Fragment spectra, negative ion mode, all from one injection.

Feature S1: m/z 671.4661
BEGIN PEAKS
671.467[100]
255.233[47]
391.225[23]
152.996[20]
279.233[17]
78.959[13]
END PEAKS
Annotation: [M-H]- of PA 16:0_18:2, C37H69O8P (rule-based lipid annotation). Double-bond positions are not determined.
Peak formulas, by exact mass: 671.467 C37H68O8P- precursor; 391.225 C19H36O6P-; 279.233 C18H31O2-; 255.233 C16H31O2-; 152.996 C3H6O5P-; 78.959 O3P-

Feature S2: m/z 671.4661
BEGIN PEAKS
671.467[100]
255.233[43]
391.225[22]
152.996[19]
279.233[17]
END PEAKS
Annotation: Ion formula C37H68O8P-; adduct and structure open. Likely class: Glycerophospholipids.
Peak formulas, by exact mass: 671.467 C37H68O8P- precursor; 391.225 C19H36O6P-; 279.233 C18H31O2-; 255.233 C16H31O2-; 152.996 C3H6O5P-

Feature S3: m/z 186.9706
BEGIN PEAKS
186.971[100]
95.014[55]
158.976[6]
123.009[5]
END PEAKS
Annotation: C6H3O5S-; most likely C6H4O5S as [M-H]-. No structure assigned.
Structure candidates for C6H4O5S [M-H]-, most likely first: 5,6-dioxocyclohexa-1,3-diene-1-sulfonic acid, O=C1C=CC=C(S(=O)(=O)O)C1=O: 0.17; 3,6-dioxocyclohexa-1,4-diene-1-sulfonic acid, O=C1C=CC(=O)C(S(=O)(=O)O)=C1: 0.09; O=S1(=O)Oc2cccc(O)c2O1: 0.06; 3,4-dioxocyclohexa-1,5-diene-1-sulfonic acid, O=C1C=CC(S(=O)(=O)O)=CC1=O: 0.06; something else: 0.62
Peak formulas, by exact mass: 186.971 C6H3O5S- precursor; 158.976 C5H3O4S-; 95.014 C5H3O2-

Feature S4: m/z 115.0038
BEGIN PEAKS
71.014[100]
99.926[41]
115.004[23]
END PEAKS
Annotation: C4H3O4-; most likely C4H4O4 as [M-H]-. No structure assigned.
Structure candidates for C4H4O4 [M-H]-, most likely first: Fumaric acid, O=C(O)C=CC(=O)O: 0.32; 3-hydroxy-4-oxobut-2-enoic acid, O=CC(O)=CC(=O)O: 0.07; 2-oxooxetane-3-carboxylic acid, O=C(O)C1COC1=O: 0.03; something else: 0.58
Peak formulas, by exact mass: 115.004 C4H3O4- precursor; 71.014 C3H3O2-

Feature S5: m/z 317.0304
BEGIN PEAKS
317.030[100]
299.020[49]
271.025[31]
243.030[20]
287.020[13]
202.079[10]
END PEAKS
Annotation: Ion formula C15H9O8-; adduct and structure open.
Peak formulas, by exact mass: 317.030 C15H9O8- precursor; 243.030 C13H7O5-

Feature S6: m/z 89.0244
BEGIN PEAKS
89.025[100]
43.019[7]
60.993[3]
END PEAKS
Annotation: Ion formula C3H5O3-; adduct and structure open.
Peak formulas, by exact mass: 89.025 C3H5O3- precursor; 60.993 CHO3-; 43.019 C2H3O-

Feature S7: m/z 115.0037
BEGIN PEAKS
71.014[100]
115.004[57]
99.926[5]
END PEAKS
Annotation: C4H3O4-; most likely C4H4O4 as [M-H]-. No structure assigned.
Structure candidates for C4H4O4 [M-H]-, most likely first: Fumaric acid, O=C(O)C=CC(=O)O: 0.31; 3-hydroxy-4-oxobut-2-enoic acid, O=CC(O)=CC(=O)O: 0.11; something else: 0.58
Peak formulas, by exact mass: 115.004 C4H3O4- precursor; 71.014 C3H3O2-

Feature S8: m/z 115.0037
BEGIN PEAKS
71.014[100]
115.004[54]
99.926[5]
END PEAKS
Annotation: C4H3O4-; most likely C4H4O4 as [M-H]-. No structure assigned.
Structure candidates for C4H4O4 [M-H]-, most likely first: Fumaric acid, O=C(O)C=CC(=O)O: 0.31; 3-hydroxy-4-oxobut-2-enoic acid, O=CC(O)=CC(=O)O: 0.11; something else: 0.58
Peak formulas, by exact mass: 115.004 C4H3O4- precursor; 71.014 C3H3O2-

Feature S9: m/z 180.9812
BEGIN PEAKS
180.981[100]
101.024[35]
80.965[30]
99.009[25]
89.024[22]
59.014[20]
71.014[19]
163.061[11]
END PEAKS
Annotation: C4H5O6S-; most likely C4H6O6S as [M-H]-. No structure assigned.
Structure candidates for C4H6O6S [M-H]-, most likely first: 4-oxo-4-sulfobutanoic acid, O=C(O)CCC(=O)S(=O)(=O)O: 0.16; 2-oxo-4-sulfobutanoic acid, O=C(O)C(=O)CCS(=O)(=O)O (in silico): 0.06; 4-oxo-2-sulfobutanoic acid, O=CCC(C(=O)O)S(=O)(=O)O: 0.06; something else: 0.72
Peak formulas, by exact mass: 180.981 C4H5O6S- precursor; 101.024 C4H5O3-; 99.009 C4H3O3-; 89.024 C3H5O3-; 80.965 HO3S-; 71.014 C3H3O2-; 59.014 C2H3O2-

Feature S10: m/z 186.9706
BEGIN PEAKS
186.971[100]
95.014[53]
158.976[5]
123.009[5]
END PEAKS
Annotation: C6H3O5S-; most likely C6H4O5S as [M-H]-. No structure assigned.
Structure candidates for C6H4O5S [M-H]-, most likely first: 5,6-dioxocyclohexa-1,3-diene-1-sulfonic acid, O=C1C=CC=C(S(=O)(=O)O)C1=O: 0.17; 3,6-dioxocyclohexa-1,4-diene-1-sulfonic acid, O=C1C=CC(=O)C(S(=O)(=O)O)=C1: 0.09; O=S1(=O)Oc2cccc(O)c2O1: 0.06; 3,4-dioxocyclohexa-1,5-diene-1-sulfonic acid, O=C1C=CC(S(=O)(=O)O)=CC1=O: 0.06; something else: 0.62
Peak formulas, by exact mass: 186.971 C6H3O5S- precursor; 158.976 C5H3O4S-; 95.014 C5H3O2-

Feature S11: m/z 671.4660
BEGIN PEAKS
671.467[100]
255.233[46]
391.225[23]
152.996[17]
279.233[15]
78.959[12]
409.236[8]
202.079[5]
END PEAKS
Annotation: [M-H]- of PA 16:0_18:2, C37H69O8P (rule-based lipid annotation).
Peak formulas, by exact mass: 671.467 C37H68O8P- precursor; 409.236 C19H38O7P-; 391.225 C19H36O6P-; 279.233 C18H31O2-; 255.233 C16H31O2-; 152.996 C3H6O5P-; 78.959 O3P-

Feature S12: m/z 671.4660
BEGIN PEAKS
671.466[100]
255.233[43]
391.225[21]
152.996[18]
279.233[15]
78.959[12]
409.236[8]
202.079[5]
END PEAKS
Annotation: phosphatidic acid; PA 16:0_18:2; C37H69O8P; [M-H]-.
Peak formulas, by exact mass: 671.466 C37H68O8P- precursor; 409.236 C19H38O7P-; 391.225 C19H36O6P-; 279.233 C18H31O2-; 255.233 C16H31O2-; 152.996 C3H6O5P-; 78.959 O3P-

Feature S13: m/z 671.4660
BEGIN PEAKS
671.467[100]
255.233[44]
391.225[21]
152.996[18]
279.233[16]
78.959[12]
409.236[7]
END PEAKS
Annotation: Fragments are those of a phosphatidic acid. Mass fits PA 16:0_18:2, C37H69O8P, as [M-H]-. Chain lengths come from the fragments; sn-positions and double-bond positions are open.
Peak formulas, by exact mass: 671.467 C37H68O8P- precursor; 409.236 C19H38O7P-; 391.225 C19H36O6P-; 279.233 C18H31O2-; 255.233 C16H31O2-; 152.996 C3H6O5P-; 78.959 O3P-

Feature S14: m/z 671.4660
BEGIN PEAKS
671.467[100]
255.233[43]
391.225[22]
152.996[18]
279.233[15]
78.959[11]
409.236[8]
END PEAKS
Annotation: Fragments are those of a phosphatidic acid. Mass fits PA 16:0_18:2, C37H69O8P, as [M-H]-.
Peak formulas, by exact mass: 671.467 C37H68O8P- precursor; 409.236 C19H38O7P-; 391.225 C19H36O6P-; 279.233 C18H31O2-; 255.233 C16H31O2-; 152.996 C3H6O5P-; 78.959 O3P-

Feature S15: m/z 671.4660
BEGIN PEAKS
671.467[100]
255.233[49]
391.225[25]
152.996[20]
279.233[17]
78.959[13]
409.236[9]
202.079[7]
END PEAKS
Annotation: Lipid: PA 16:0_18:2 (C37H69O8P, [M-H]-). Chain lengths come from the fragments; sn-positions and double-bond positions are open.
Peak formulas, by exact mass: 671.467 C37H68O8P- precursor; 409.236 C19H38O7P-; 391.225 C19H36O6P-; 279.233 C18H31O2-; 255.233 C16H31O2-; 152.996 C3H6O5P-; 78.959 O3P-

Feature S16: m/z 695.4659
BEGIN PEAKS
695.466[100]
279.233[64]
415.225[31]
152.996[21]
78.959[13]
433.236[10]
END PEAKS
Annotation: Lipid: PA 18:2_18:2 (C39H69O8P, [M-H]-).
Peak formulas, by exact mass: 695.466 C39H68O8P- precursor; 433.236 C21H38O7P-; 415.225 C21H36O6P-; 279.233 C18H31O2-; 152.996 C3H6O5P-; 78.959 O3P-

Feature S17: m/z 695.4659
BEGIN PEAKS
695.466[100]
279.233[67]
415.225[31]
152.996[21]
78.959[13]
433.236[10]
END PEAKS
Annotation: Fragments are those of a phosphatidic acid. Mass fits PA 18:2_18:2, C39H69O8P, as [M-H]-. Chain lengths come from the fragments; sn-positions and double-bond positions are open.
Peak formulas, by exact mass: 695.466 C39H68O8P- precursor; 433.236 C21H38O7P-; 415.225 C21H36O6P-; 279.233 C18H31O2-; 152.996 C3H6O5P-; 78.959 O3P-

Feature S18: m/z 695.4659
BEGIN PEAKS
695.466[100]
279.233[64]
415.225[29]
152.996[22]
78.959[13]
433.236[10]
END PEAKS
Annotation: [M-H]- of PA 18:2_18:2, C39H69O8P (rule-based lipid annotation).
Peak formulas, by exact mass: 695.466 C39H68O8P- precursor; 433.236 C21H38O7P-; 415.225 C21H36O6P-; 279.233 C18H31O2-; 152.996 C3H6O5P-; 78.959 O3P-

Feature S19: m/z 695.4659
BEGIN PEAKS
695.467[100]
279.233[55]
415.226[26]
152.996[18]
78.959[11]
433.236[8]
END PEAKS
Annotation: Lipid: PA 18:2_18:2 (C39H69O8P, [M-H]-).
Peak formulas, by exact mass: 695.467 C39H68O8P- precursor; 433.236 C21H38O7P-; 415.226 C21H36O6P-; 279.233 C18H31O2-; 152.996 C3H6O5P-; 78.959 O3P-

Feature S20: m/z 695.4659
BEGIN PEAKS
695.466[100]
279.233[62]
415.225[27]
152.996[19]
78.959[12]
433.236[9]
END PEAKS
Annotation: Head-group and chain ions give phosphatidic acid: PA 18:2_18:2, C39H69O8P, [M-H]-.
Peak formulas, by exact mass: 695.466 C39H68O8P- precursor; 433.236 C21H38O7P-; 415.225 C21H36O6P-; 279.233 C18H31O2-; 152.996 C3H6O5P-; 78.959 O3P-

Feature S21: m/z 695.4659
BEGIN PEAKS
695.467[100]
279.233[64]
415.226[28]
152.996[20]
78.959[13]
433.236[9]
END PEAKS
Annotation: Head-group and chain ions give phosphatidic acid: PA 18:2_18:2, C39H69O8P, [M-H]-.
Peak formulas, by exact mass: 695.467 C39H68O8P- precursor; 433.236 C21H38O7P-; 415.226 C21H36O6P-; 279.233 C18H31O2-; 152.996 C3H6O5P-; 78.959 O3P-

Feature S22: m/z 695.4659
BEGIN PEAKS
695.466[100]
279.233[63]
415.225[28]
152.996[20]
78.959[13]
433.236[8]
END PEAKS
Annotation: Lipid: PA 18:2_18:2 (C39H69O8P, [M-H]-).
Peak formulas, by exact mass: 695.466 C39H68O8P- precursor; 433.236 C21H38O7P-; 415.225 C21H36O6P-; 279.233 C18H31O2-; 152.996 C3H6O5P-; 78.959 O3P-

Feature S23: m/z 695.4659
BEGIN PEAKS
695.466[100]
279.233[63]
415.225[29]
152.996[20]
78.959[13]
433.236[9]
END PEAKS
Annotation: Fragments are those of a phosphatidic acid. Mass fits PA 18:2_18:2, C39H69O8P, as [M-H]-.
Peak formulas, by exact mass: 695.466 C39H68O8P- precursor; 433.236 C21H38O7P-; 415.225 C21H36O6P-; 279.233 C18H31O2-; 152.996 C3H6O5P-; 78.959 O3P-

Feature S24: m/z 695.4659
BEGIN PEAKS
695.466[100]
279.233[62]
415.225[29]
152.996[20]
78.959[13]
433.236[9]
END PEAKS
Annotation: phosphatidic acid; PA 18:2_18:2; C39H69O8P; [M-H]-.
Peak formulas, by exact mass: 695.466 C39H68O8P- precursor; 433.236 C21H38O7P-; 415.225 C21H36O6P-; 279.233 C18H31O2-; 152.996 C3H6O5P-; 78.959 O3P-

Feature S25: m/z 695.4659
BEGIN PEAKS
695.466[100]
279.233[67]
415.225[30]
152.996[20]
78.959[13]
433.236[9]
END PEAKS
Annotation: [M-H]- of PA 18:2_18:2, C39H69O8P (rule-based lipid annotation). Chain lengths come from the fragments; sn-positions and double-bond positions are open.
Peak formulas, by exact mass: 695.466 C39H68O8P- precursor; 433.236 C21H38O7P-; 415.225 C21H36O6P-; 279.233 C18H31O2-; 152.996 C3H6O5P-; 78.959 O3P-

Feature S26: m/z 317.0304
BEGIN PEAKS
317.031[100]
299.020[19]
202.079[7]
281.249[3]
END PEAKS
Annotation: Ion formula C15H9O8-; adduct and structure open. Likely class: Anthracenes.

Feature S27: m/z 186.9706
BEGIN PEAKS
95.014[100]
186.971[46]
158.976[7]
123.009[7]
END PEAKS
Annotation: C6H3O5S-; most likely C6H4O5S as [M-H]-. No structure assigned.
Structure candidates for C6H4O5S [M-H]-, most likely first: 5,6-dioxocyclohexa-1,3-diene-1-sulfonic acid, O=C1C=CC=C(S(=O)(=O)O)C1=O: 0.17; 3,6-dioxocyclohexa-1,4-diene-1-sulfonic acid, O=C1C=CC(=O)C(S(=O)(=O)O)=C1: 0.09; O=S1(=O)Oc2cccc(O)c2O1: 0.06; 3,4-dioxocyclohexa-1,5-diene-1-sulfonic acid, O=C1C=CC(S(=O)(=O)O)=CC1=O: 0.06; something else: 0.62
Peak formulas, by exact mass: 186.971 C6H3O5S- precursor; 158.976 C5H3O4S-; 95.014 C5H3O2-

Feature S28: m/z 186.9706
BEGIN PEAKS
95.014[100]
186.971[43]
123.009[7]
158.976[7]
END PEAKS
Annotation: C6H3O5S-; most likely C6H4O5S as [M-H]-. No structure assigned.
Structure candidates for C6H4O5S [M-H]-, most likely first: 5,6-dioxocyclohexa-1,3-diene-1-sulfonic acid, O=C1C=CC=C(S(=O)(=O)O)C1=O: 0.17; 3,6-dioxocyclohexa-1,4-diene-1-sulfonic acid, O=C1C=CC(=O)C(S(=O)(=O)O)=C1: 0.09; O=S1(=O)Oc2cccc(O)c2O1: 0.06; 3,4-dioxocyclohexa-1,5-diene-1-sulfonic acid, O=C1C=CC(S(=O)(=O)O)=CC1=O: 0.06; something else: 0.62
Peak formulas, by exact mass: 186.971 C6H3O5S- precursor; 158.976 C5H3O4S-; 95.014 C5H3O2-

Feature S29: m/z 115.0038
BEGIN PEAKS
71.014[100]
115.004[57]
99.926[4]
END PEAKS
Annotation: C4H3O4-; most likely C4H4O4 as [M-H]-. No structure assigned.
Structure candidates for C4H4O4 [M-H]-, most likely first: Fumaric acid, O=C(O)C=CC(=O)O: 0.31; 3-hydroxy-4-oxobut-2-enoic acid, O=CC(O)=CC(=O)O: 0.11; something else: 0.58
Peak formulas, by exact mass: 115.004 C4H3O4- precursor; 71.014 C3H3O2-
